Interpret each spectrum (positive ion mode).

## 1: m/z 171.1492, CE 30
171.1491	100	C9H19N2O+ precursor
89.0716	73	C3H9N2O+
83.0862	9	C6H11+
72.0453	37	C3H6NO+
Result: Ion C9H19N2O+, likely [M+H]+ of C9H18N2O; structure open. (p = 0.90). It comes off at 1 s.
Possible structures for C9H18N2O [M+H]+ (probability): 3-Cyclohexyl-1,1-dimethylurea, CN(C)C(=O)NC1CCCCC1 0.28 | something else 0.72

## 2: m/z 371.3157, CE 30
147.0650	52	C6H11O4+
129.0548	100	C6H9O3+
111.0445	48	C6H7O2+
101.0602	38	C5H9O2+
71.0864	23	C5H11+
57.0708	17	C4H9+ (*CCCC)
Result: Level 2: Di(2-ethylhexyl) adipate | C22H42O4 | [M+H]+ | CCCCC(CC)COC(=O)CCCCC(=O)OCC(CC)CCCC. Compound class: Lipids and lipid-like molecules / Fatty Acyls. It comes off at 9 s.

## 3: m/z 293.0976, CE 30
293.0977	5	C10H17N2O8+ precursor
160.0603	100	C6H10NO4+ (*CCN(CC(=O)O)CC(=O)O)
132.0655	54	C5H10NO3+
114.0553	6	C5H8NO2+
88.0400	5	C3H6NO2+
Result: Putatively EDTA (C10H16N2O8, [M+H]+): O=C(O)CN(CCN(CC(=O)O)CC(=O)O)CC(=O)O. Compound class: Organic acids and derivatives / Carboxylic acids and derivatives. It comes off at 12 s.

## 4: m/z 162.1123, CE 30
162.1123	100	C7H16NO3+ precursor
103.0394	18	C4H7O3+
102.0918	4	C5H12NO+
85.0292	3	C4H5O2+
60.0817	15	C3H10N+
Result: Ion formula C7H16NO3+; adduct and structure open. (p = 1.00). It comes off at 13 s.

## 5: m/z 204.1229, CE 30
204.1229	64	C9H18NO4+ precursor
145.0495	22	C6H9O4+
85.0291	100	C4H5O2+
60.0817	20	C3H10N+
Result: Ion formula C9H18NO4+; adduct and structure open. (p = 1.00). It comes off at 13 s.

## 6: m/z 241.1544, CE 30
241.1543	100	C12H21N2O3+ precursor
196.0968	1	C10H14NO3+
128.1071	1	C7H14NO+
84.0814	1	C5H10N+
58.0660	1	C3H8N+
Result: Ion formula C12H21N2O3+; adduct and structure open. (p = 0.98). It comes off at 13 s.

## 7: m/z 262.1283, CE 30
262.1283	89	C11H20NO6+ precursor
203.0548	12
145.1050	4
144.1019	10	C7H14NO2+
114.8934	6
103.0395	11	C4H7O3+
101.0242	6	C4H5O3+
85.0291	100	C4H5O2+
60.0818	27	C3H10N+
Result: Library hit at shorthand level: CAR 4:1;O2 | C11H19NO6 | [M+H]+. Compound class: acylcarnitine. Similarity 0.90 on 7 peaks. It comes off at 14 s.

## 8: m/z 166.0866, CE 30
166.0839	100
120.0811	99	C8H10N+
Result: C9H11NO2, seen as [M+H]+. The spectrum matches Phenylalanine, O=C(O)C(N)Cc1ccccc1 (MSI level 2). No standard was run, so an isomer is possible. Compound class: Organic acids and derivatives / Carboxylic acids and derivatives. It comes off at 15 s.

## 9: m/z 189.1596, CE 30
189.1597	90	C9H21N2O2+ precursor
130.0862	100	C6H12NO2+
111.1349	8
84.0814	78	C5H10N+
83.0443	8
60.0817	44	C3H10N+
Result: Ion formula C9H21N2O2+; adduct and structure open. Likely class: Carboxylic acids and derivatives. (p = 1.00). It comes off at 25 s.

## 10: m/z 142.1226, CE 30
142.1226	100	C8H16NO+ precursor
124.1123	23	C8H14N+
113.0812	24
100.0759	34	C5H10NO+
86.0606	71	C4H8NO+
82.0658	19	C5H8N+
74.0609	35	C3H8NO+
69.0707	30	C5H9+
66.0616	19
Result: Ion formula C8H16NO+; adduct and structure open. (p = 0.97). It comes off at 25 s.

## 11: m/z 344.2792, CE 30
344.2800	29	C19H38NO4+ precursor
316.3840	15
270.0099	15
243.0707	15
85.0293	100	C4H5O2+
60.0817	14	C3H10N+
Result: Ion formula C19H38NO4+; adduct and structure open. Likely class: Fatty Acyls. (p = 0.92). It comes off at 32 s.

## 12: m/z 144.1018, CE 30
144.1020	100	C7H14NO2+ precursor
98.0968	16	C6H12N+
87.9676	10
86.0967	10	C5H12N+
55.9903	9
Result: Ion formula C7H14NO2+; adduct and structure open. Likely class: Carboxylic acids and derivatives. (p = 0.99). It comes off at 37 s.

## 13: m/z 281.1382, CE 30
135.0804	100	C9H11O+
133.0646	54	C9H9O+
111.0444	21	C6H7O2+
107.0861	32	C8H11+
69.0342	36	C4H5O+
60.0426	17
57.0344	17	C3H5O+
Result: Ion formula C15H21O5+; adduct and structure open. (p = 0.99). It comes off at 42 s.

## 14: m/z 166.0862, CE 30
166.0864	25	C9H12NO2+ precursor
151.1743	8
143.0355	16
130.9913	8
124.0874	13
120.0809	100	C8H10N+ phenylalanine immonium
120.0204	9
119.0194	8
Result: C9H11NO2, seen as [M+H]+; assigned to Phenylalanine, NC(Cc1ccccc1)C(=O)O. (p = 0.91). It comes off at 45 s.
Possible structures for C9H11NO2 [M+H]+ (probability): Phenylalanine, NC(Cc1ccccc1)C(=O)O 0.91 | something else 0.09

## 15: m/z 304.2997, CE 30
304.3006	100	C21H38N+ precursor
212.2376	41	C14H30N+
154.1288	19
91.0549	42	C7H7+
82.8708	16
71.8760	16
Result: Ion formula C21H38N+; adduct and structure open. Likely class: Benzene and substituted derivatives. (p = 1.00). It comes off at 49 s.

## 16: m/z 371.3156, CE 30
268.2630	12
147.0653	31	C6H11O4+
129.0548	100	C6H9O3+
111.0444	47	C6H7O2+
101.0601	40	C5H9O2+
71.0864	21	C5H11+
57.0709	24	C4H9+ (*CCCC)
55.0552	7	C4H7+
Result: Neutral formula C22H42O4 ([M+H]+); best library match Di(2-ethylhexyl) adipate, SMILES C(C)C(CCCC)COC(=O)CCCCC(=O)OCC(CC)CCCC. (Lipids and lipid-like molecules / Fatty Acyls). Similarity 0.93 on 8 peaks. It comes off at 55 s.

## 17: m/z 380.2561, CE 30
264.2683	100
93.0704	4	C7H9+
82.0659	12	C5H8N+
Result: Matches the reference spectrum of SPBP 18:1;O2: C18H38NO5P, ion [M+H]+. Only the carbons, unsaturation and extra oxygens of the chain are known. Class: sphingoid base phosphate. It comes off at 56 s.

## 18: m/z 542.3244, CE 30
497.4406	30
401.7993	28
370.6648	27
184.0734	100	C5H15NO4P+
171.0487	22
104.1073	76	C5H14NO+
50.9253	17
Result: lysophosphatidylcholine; LPC 20:5; C28H48NO7P; [M+H]+. Double-bond position and branching are not determined. It comes off at 59 s.

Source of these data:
Organism: Homo sapiens
MS platform: Thermo Q Exactive Orbitrap
Method: reversed-phase C18, positive mode
Clinical group: MSUD after liver transplant
Extract: methanol
Material: whole blood
This injection: chromatography: Reversed phase; Phenomenex Kinetex C18 (30 x 2.1mm,1.7um); disease state: MSUD with transplant
Data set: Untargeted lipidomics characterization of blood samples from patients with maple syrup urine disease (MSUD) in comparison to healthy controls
